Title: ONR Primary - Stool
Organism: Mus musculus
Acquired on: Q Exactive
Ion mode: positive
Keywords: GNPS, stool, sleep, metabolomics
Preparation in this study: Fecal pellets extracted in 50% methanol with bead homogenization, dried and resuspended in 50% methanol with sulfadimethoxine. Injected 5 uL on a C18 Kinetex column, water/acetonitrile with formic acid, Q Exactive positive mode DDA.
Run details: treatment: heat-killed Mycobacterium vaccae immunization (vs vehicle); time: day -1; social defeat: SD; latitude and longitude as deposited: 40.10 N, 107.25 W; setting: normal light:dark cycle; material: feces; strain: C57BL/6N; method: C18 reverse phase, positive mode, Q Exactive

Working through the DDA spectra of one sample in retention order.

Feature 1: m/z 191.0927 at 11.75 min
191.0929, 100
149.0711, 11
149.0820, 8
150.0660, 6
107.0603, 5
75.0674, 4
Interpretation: Ion formula C9H11N4O+; adduct and structure open. (p = 0.98)

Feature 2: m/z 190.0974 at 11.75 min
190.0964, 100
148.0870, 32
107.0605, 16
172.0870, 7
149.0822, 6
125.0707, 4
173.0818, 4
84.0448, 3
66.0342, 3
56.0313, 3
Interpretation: Ion C10H12N3O+, likely [M+H]+ of C10H11N3O; structure open. (p = 0.75).
Possible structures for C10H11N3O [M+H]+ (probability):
- Cc1cc(C)n2c(=O)cc(C)nc2n1 (in silico): 0.10
- not listed: 0.90

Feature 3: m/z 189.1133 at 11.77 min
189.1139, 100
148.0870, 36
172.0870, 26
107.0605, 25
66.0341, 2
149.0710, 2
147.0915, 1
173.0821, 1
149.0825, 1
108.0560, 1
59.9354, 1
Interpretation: Ion formula C10H13N4+; adduct and structure open. (p = 0.99)

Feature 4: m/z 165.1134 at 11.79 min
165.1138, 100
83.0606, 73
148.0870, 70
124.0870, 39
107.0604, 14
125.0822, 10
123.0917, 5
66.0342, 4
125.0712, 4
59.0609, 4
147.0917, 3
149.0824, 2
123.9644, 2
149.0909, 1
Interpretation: Ion formula C8H13N4+; adduct and structure open. (p = 1.00)

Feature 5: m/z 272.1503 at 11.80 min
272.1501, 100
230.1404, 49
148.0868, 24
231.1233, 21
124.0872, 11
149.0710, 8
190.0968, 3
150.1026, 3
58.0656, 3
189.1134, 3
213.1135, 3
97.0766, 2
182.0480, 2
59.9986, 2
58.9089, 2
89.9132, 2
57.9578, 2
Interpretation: Ion formula C14H18N5O+; adduct and structure open. Another ion of the same compound would help confirm this. (p = 0.95)

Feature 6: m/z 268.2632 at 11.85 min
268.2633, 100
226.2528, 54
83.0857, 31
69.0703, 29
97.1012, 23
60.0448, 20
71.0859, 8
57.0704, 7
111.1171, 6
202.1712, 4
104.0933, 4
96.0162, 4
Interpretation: Ion formula C17H34NO+; adduct and structure open. (p = 1.00)
